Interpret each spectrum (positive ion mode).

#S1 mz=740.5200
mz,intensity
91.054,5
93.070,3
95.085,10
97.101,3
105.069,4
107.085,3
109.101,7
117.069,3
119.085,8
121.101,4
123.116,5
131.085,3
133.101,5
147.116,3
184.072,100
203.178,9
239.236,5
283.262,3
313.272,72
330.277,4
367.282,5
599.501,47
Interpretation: Composition C41H75NO8P+; not identified further. Likely class: Glycerophospholipids. Retention 2425 s.
Annotated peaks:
  91.054 = C7H7+
  95.085 = C7H11+
  109.101 = C8H13+
  119.085 = C9H11+
  121.101 = C9H13+
  123.116 = C9H15+
  133.101 = C10H13+
  184.072 = C5H15NO4P+
  203.178 = C15H23+
  239.236 = C16H31O+
  313.272 = C19H37O3+
  330.277 = C22H36NO+
  367.282 = C22H39O4+
  599.501 = C39H67O4+

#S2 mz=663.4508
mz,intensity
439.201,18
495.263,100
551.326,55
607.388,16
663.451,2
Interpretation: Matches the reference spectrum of Tris(2,4-di-tert-butylphenyl)phosphate. Formula C42H63O4P, ion [M+H]+, structure CC(C)(C)c1ccc(OP(=O)(Oc2ccc(C(C)(C)C)cc2C(C)(C)C)Oc2ccc(C(C)(C)C)cc2C(C)(C)C)c(C(C)(C)C)c1. A positional isomer or stereoisomer could give the same spectrum. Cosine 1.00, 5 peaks. Retention 3129 s.
Annotated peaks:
  439.201 = C26H32O4P+
  495.263 = C30H40O4P+
  551.326 = C34H48O4P+
  607.388 = C38H56O4P+
  663.451 = C42H64O4P+ (precursor)

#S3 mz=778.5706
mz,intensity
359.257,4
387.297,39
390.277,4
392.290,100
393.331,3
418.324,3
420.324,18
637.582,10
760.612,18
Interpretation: Composition C45H81NO7P+; not identified further. Likely class: Glycerophospholipids. Retention 3083 s.
Annotated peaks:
  392.290 = C20H43NO4P+

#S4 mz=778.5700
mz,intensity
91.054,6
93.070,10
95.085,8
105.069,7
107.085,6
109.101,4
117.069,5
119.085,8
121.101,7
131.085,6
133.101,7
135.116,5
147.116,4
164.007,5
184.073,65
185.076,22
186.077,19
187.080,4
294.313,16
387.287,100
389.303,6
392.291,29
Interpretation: Composition C45H81NO7P+; not identified further. Likely class: Glycerophospholipids. Retention 3255 s.
Annotated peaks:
  91.054 = C7H7+
  93.070 = C7H9+
  95.085 = C7H11+
  105.069 = C8H9+
  107.085 = C8H11+
  109.101 = C8H13+
  117.069 = C9H9+
  119.085 = C9H11+
  121.101 = C9H13+
  131.085 = C10H11+
  133.101 = C10H13+
  135.116 = C10H15+
  147.116 = C11H15+
  184.073 = C5H15NO4P+
  294.313 = C20H40N+
  387.287 = C25H39O3+
  389.303 = C25H41O3+
  392.291 = C20H43NO4P+

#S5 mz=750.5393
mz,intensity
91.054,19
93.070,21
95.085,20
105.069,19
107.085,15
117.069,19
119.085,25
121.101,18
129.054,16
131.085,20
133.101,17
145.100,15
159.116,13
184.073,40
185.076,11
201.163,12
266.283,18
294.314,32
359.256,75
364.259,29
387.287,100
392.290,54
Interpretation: Composition C43H77NO7P+; not identified further. Likely class: Glycerophospholipids. Retention 2727 s.
Annotated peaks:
  91.054 = C7H7+
  93.070 = C7H9+
  95.085 = C7H11+
  105.069 = C8H9+
  107.085 = C8H11+
  117.069 = C9H9+
  119.085 = C9H11+
  121.101 = C9H13+
  129.054 = C6H9O3+
  131.085 = C10H11+
  133.101 = C10H13+
  145.100 = C11H13+
  159.116 = C12H15+
  184.073 = C5H15NO4P+
  201.163 = C15H21+
  266.283 = C18H36N+
  294.314 = C20H40N+
  359.256 = C23H35O3+
  364.259 = C18H39NO4P+
  387.287 = C25H39O3+
  392.290 = C20H43NO4P+

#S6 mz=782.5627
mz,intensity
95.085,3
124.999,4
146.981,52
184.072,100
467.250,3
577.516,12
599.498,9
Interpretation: Composition C42H82NNaO8P+; not identified further. Retention 2617 s.
Annotated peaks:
  146.981 = C2H5NaO4P+
  599.498 = C37H68NaO4+

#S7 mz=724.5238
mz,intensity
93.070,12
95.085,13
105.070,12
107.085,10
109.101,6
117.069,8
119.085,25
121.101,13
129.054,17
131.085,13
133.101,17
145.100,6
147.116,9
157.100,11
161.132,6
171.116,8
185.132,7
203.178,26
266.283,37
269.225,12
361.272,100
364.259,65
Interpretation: Composition C41H75NO7P+; not identified further. Retention 2576 s.
Annotated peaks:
  93.070 = C7H9+
  95.085 = C7H11+
  105.070 = C8H9+
  107.085 = C8H11+
  109.101 = C8H13+
  117.069 = C9H9+
  119.085 = C9H11+
  121.101 = C9H13+
  129.054 = C6H9O3+
  131.085 = C10H11+
  133.101 = C10H13+
  145.100 = C11H13+
  147.116 = C11H15+
  157.100 = C12H13+
  161.132 = C12H17+
  171.116 = C13H15+
  185.132 = C14H17+
  203.178 = C15H23+
  266.283 = C18H36N+
  269.225 = C20H29+
  361.272 = C23H37O3+
  364.259 = C18H39NO4P+

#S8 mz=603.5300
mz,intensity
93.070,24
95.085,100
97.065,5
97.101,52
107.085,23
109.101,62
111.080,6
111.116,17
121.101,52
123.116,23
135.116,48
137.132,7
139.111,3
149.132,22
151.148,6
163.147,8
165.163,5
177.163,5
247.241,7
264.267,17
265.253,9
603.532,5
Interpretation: Ion C39H71O4+, likely [M+H-H2O]+ of C39H72O5; structure open. Likely class: Glycerolipids. Retention 3210 s.
Annotated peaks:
  93.070 = C7H9+
  95.085 = C7H11+
  97.065 = C6H9O+
  97.101 = C7H13+
  107.085 = C8H11+
  109.101 = C8H13+
  111.080 = C7H11O+
  111.116 = C8H15+
  121.101 = C9H13+
  123.116 = C9H15+
  135.116 = C10H15+
  137.132 = C10H17+
  149.132 = C11H17+
  151.148 = C11H19+
  163.147 = C12H19+
  165.163 = C12H21+
  177.163 = C13H21+
  247.241 = C18H31+
  265.253 = C18H33O+
  603.532 = C39H71O4+ (precursor)

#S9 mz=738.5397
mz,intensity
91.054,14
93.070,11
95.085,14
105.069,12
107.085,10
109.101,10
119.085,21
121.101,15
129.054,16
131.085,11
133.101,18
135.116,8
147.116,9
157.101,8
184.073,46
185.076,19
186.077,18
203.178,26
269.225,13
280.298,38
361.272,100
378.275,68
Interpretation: Composition C42H77NO7P+; not identified further. Likely class: Glycerophospholipids. Retention 2676 s.
Annotated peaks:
  91.054 = C7H7+
  93.070 = C7H9+
  95.085 = C7H11+
  105.069 = C8H9+
  107.085 = C8H11+
  109.101 = C8H13+
  119.085 = C9H11+
  121.101 = C9H13+
  129.054 = C6H9O3+
  131.085 = C10H11+
  133.101 = C10H13+
  135.116 = C10H15+
  147.116 = C11H15+
  157.101 = C12H13+
  184.073 = C5H15NO4P+
  203.178 = C15H23+
  269.225 = C20H29+
  280.298 = C19H38N+
  361.272 = C23H37O3+
  378.275 = C19H41NO4P+

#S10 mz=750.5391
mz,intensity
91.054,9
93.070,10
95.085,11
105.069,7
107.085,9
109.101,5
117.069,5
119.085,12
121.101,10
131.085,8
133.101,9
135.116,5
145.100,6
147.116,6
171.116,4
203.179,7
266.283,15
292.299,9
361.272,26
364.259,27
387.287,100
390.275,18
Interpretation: Composition C43H77NO7P+; not identified further. Likely class: Glycerophospholipids. Retention 2597 s.
Annotated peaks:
  91.054 = C7H7+
  93.070 = C7H9+
  95.085 = C7H11+
  105.069 = C8H9+
  107.085 = C8H11+
  109.101 = C8H13+
  117.069 = C9H9+
  119.085 = C9H11+
  121.101 = C9H13+
  131.085 = C10H11+
  133.101 = C10H13+
  135.116 = C10H15+
  145.100 = C11H13+
  147.116 = C11H15+
  171.116 = C13H15+
  203.179 = C15H23+
  266.283 = C18H36N+
  292.299 = C20H38N+
  361.272 = C23H37O3+
  364.259 = C18H39NO4P+
  387.287 = C25H39O3+
  390.275 = C20H41NO4P+

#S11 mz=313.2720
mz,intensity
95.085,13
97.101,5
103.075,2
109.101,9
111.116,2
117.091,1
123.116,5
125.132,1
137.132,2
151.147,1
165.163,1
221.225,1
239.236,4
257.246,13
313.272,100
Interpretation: Composition C19H37O3+; not identified further. Retention 3399 s.
Annotated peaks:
  95.085 = C7H11+
  97.101 = C7H13+
  103.075 = C5H11O2+
  109.101 = C8H13+
  111.116 = C8H15+
  117.091 = C6H13O2+
  123.116 = C9H15+
  125.132 = C9H17+
  137.132 = C10H17+
  151.147 = C11H19+
  165.163 = C12H21+
  221.225 = C16H29+
  239.236 = C16H31O+
  257.246 = C16H33O2+
  313.272 = C19H37O3+ (precursor)

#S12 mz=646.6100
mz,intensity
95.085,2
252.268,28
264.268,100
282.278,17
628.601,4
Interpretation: Lipid: Cer 18:1;O2/24:2 (C42H79NO3, [M+H]+). Double-bond positions are not determined. Retention 3359 s.
Annotated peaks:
  252.268 = C17H34N+
  264.268 = C18H34N+
  282.278 = C18H36NO+
  628.601 = C42H78NO2+

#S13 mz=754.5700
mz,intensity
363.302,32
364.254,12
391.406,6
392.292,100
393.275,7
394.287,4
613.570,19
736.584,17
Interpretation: Composition C43H81NO7P+; not identified further. Likely class: Glycerophospholipids. Retention 3057 s.

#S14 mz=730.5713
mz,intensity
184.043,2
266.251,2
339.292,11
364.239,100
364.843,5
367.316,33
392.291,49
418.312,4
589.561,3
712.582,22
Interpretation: Composition C41H81NO7P+; not identified further. Likely class: Glycerophospholipids. Retention 3167 s.
Annotated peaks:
  339.292 = C24H37N+•
  392.291 = C20H43NO4P+

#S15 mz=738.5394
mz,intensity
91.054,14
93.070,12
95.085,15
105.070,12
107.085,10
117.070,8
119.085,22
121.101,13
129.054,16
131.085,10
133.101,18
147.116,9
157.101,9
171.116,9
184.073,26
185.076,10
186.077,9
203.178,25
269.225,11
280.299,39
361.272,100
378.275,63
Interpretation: Composition C42H77NO7P+; not identified further. Likely class: Glycerophospholipids. Retention 2744 s.
Annotated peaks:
  91.054 = C7H7+
  93.070 = C7H9+
  95.085 = C7H11+
  105.070 = C8H9+
  107.085 = C8H11+
  117.070 = C9H9+
  119.085 = C9H11+
  121.101 = C9H13+
  129.054 = C6H9O3+
  131.085 = C10H11+
  133.101 = C10H13+
  147.116 = C11H15+
  157.101 = C12H13+
  171.116 = C13H15+
  184.073 = C5H15NO4P+
  203.178 = C15H23+
  269.225 = C20H29+
  280.299 = C19H38N+
  361.272 = C23H37O3+
  378.275 = C19H41NO4P+

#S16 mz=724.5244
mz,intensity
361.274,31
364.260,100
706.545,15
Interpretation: Composition C41H75NO7P+; not identified further. Likely class: Glycerophospholipids. Retention 2826 s.
Annotated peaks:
  364.260 = C18H39NO4P+

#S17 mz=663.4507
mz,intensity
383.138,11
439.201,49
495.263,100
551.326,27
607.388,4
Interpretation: [M+H]+ of Tris(2,4-di-tert-butylphenyl)phosphate (C42H63O4P); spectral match. CC(C)(C)c1ccc(OP(=O)(Oc2ccc(C(C)(C)C)cc2C(C)(C)C)Oc2ccc(C(C)(C)C)cc2C(C)(C)C)c(C(C)(C)C)c1. Compound class: Organic acids and derivatives > Organic phosphoric acids and derivatives. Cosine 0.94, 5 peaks. Retention 3253 s.
Annotated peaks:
  383.138 = C22H24O4P+
  439.201 = C26H32O4P+
  495.263 = C30H40O4P+
  551.326 = C34H48O4P+
  607.388 = C38H56O4P+

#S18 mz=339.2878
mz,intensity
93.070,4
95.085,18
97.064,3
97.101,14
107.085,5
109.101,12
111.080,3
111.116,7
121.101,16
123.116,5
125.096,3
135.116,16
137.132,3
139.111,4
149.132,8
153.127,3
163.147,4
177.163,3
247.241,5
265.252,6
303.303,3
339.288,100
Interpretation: Composition C21H39O3+; not identified further. Retention 3392 s.
Annotated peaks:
  93.070 = C7H9+
  95.085 = C7H11+
  97.064 = C6H9O+
  97.101 = C7H13+
  107.085 = C8H11+
  109.101 = C8H13+
  111.080 = C7H11O+
  111.116 = C8H15+
  121.101 = C9H13+
  123.116 = C9H15+
  125.096 = C8H13O+
  135.116 = C10H15+
  137.132 = C10H17+
  139.111 = C9H15O+
  149.132 = C11H17+
  153.127 = C10H17O+
  163.147 = C12H19+
  177.163 = C13H21+
  247.241 = C18H31+
  265.252 = C18H33O+
  339.288 = C21H39O3+ (precursor)

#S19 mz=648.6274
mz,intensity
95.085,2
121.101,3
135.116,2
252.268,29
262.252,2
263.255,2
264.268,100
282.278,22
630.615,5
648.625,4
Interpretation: [M+H]+ of Cer 18:1;O2/24:1, C42H81NO3 (rule-based lipid annotation). Double-bond positions are not determined. Retention 3424 s.
Annotated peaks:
  252.268 = C17H34N+
  264.268 = C18H34N+
  282.278 = C18H36NO+
  630.615 = C42H80NO2+
  648.625 = C42H82NO3+ (precursor)

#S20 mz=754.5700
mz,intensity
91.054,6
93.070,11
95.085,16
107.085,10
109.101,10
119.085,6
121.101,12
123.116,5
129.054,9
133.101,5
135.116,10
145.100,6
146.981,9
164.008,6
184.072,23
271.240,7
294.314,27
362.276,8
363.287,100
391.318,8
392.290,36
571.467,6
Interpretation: Composition C43H81NO7P+; not identified further. Likely class: Glycerophospholipids. Retention 3183 s.
Annotated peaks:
  91.054 = C7H7+
  93.070 = C7H9+
  95.085 = C7H11+
  107.085 = C8H11+
  109.101 = C8H13+
  119.085 = C9H11+
  121.101 = C9H13+
  123.116 = C9H15+
  129.054 = C6H9O3+
  133.101 = C10H13+
  135.116 = C10H15+
  145.100 = C11H13+
  184.072 = C5H15NO4P+
  271.240 = C20H31+
  294.314 = C20H40N+
  363.287 = C23H39O3+
  391.318 = C25H43O3+
  392.290 = C20H43NO4P+
  571.467 = C37H63O4+

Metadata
Organism: Homo sapiens
Mass spectrometer: LTQ Orbitrap Velos
Preparation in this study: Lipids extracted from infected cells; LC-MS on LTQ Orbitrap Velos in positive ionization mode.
Material: cells
Strain: 2B4
Method: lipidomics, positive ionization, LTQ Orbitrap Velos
Time: 0 h post-infection
Treatment: icSARS-CoV infection
Dose: MOI 5
Dataset: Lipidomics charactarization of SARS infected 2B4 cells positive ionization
Keywords: proteomics
